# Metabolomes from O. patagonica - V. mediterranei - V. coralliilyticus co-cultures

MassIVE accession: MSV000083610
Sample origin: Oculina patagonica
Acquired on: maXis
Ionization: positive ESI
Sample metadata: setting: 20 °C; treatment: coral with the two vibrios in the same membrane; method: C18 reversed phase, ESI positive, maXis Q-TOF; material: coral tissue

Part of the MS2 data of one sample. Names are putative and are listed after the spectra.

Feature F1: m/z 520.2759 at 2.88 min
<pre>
m=110.020 h=41
m=110.073 h=55
m=112.077 h=38
m=120.082 h=375 C8H10N+
m=121.085 h=59
m=129.072 h=44
m=129.106 h=33
m=143.120 h=260
m=144.125 h=65
m=171.115 h=129
m=172.111 h=32
m=176.127 h=34
m=183.092 h=33
m=183.117 h=36
m=185.097 h=42 C13H13O+
m=185.154 h=45 C11H21O2+
m=187.072 h=34
m=188.078 h=36
m=192.074 h=35
m=195.079 h=47
m=201.131 h=76
m=203.105 h=999
m=204.105 h=89
m=209.097 h=93 C15H13O+
m=211.110 h=32
m=217.138 h=143
m=237.107 h=36
m=237.148 h=40 C14H21O3+
m=259.095 h=37
m=270.176 h=38
m=332.152 h=33
m=350.169 h=132
m=368.193 h=59 C16H26N5O5+
m=387.185 h=33
m=451.138 h=33
m=488.715 h=34
</pre>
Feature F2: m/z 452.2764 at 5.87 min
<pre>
m=97.101 h=26
m=129.055 h=39
m=237.220 h=110 C16H29O+
m=280.262 h=220 C18H34NO+
m=281.266 h=48
m=311.257 h=999 C19H35O3+
m=312.259 h=211
</pre>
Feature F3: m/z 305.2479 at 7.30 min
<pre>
m=95.083 h=291
m=105.067 h=175
m=107.085 h=351 C8H11+
m=109.102 h=103 C8H13+
m=121.100 h=999 C9H13+
m=122.100 h=85
m=123.119 h=290
m=124.116 h=114
m=131.088 h=90
m=133.102 h=144 C10H13+
m=135.120 h=254
m=136.084 h=79
m=143.088 h=88
m=145.107 h=143
m=147.118 h=180 C11H15+
m=149.097 h=166 C10H13O+
m=149.133 h=427 C11H17+
m=150.109 h=80
m=161.124 h=77
m=163.146 h=342
m=175.149 h=233 C13H19+
m=177.132 h=91
m=185.131 h=80
m=189.163 h=131 C14H21+
m=191.145 h=93 C13H19O+
m=191.175 h=132
m=193.123 h=232 C12H17O2+
m=199.156 h=84
m=200.149 h=117
m=207.143 h=190
m=221.156 h=77 C14H21O2+ (C6H12 lost)
m=228.178 h=71
m=235.170 h=145 C15H23O2+ (C5H10 lost)
m=237.188 h=155
m=263.197 h=101
m=305.249 h=191 C20H33O2+ (precursor)
</pre>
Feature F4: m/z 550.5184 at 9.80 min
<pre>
m=109.100 h=21
m=119.089 h=26
m=247.242 h=23
m=256.265 h=89 C16H34NO+
m=259.242 h=34
m=264.270 h=91 C18H34N+
m=265.270 h=27
m=276.270 h=999 C19H34N+
m=277.274 h=197
m=278.272 h=29
m=294.280 h=191 C19H36NO+
m=295.283 h=49
</pre>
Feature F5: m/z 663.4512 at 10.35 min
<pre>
m=327.074 h=36
m=383.145 h=38
m=439.204 h=412 C26H32O4P+
m=440.206 h=78
m=495.268 h=999 C30H40O4P+
m=496.269 h=277
m=497.272 h=55
m=551.329 h=509 C34H48O4P+
m=552.280 h=23
m=552.332 h=228
m=553.326 h=30
m=607.392 h=187 C38H56O4P+ (C4H8 lost)
m=608.394 h=110
m=609.423 h=31
</pre>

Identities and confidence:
F1 (520.2759): Ion C25H38N5O7+, likely [M+H]+ of C25H37N5O7; structure open. Likely class: Polypeptides. Estimated probability 0.93.
F2 (452.2764): Fragments are those of a lysophosphatidylethanolamine. Mass fits LPE 16:1, C21H42NO7P, as [M+H]+.
F3 (305.2479): Composition C20H33O2+; not identified further.
F4 (550.5184): [M+H]+ of Cer 35:2;O2, C35H67NO3.
F5 (663.4512): [M+H]+ of Tris(2,4-di-tert-butylphenyl)phosphate (C42H63O4P); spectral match. CC(C)(C)c1ccc(OP(=O)(Oc2ccc(C(C)(C)C)cc2C(C)(C)C)Oc2ccc(C(C)(C)C)cc2C(C)(C)C)c(C(C)(C)C)c1. (Organic acids and derivatives > Organic phosphoric acids and derivatives)
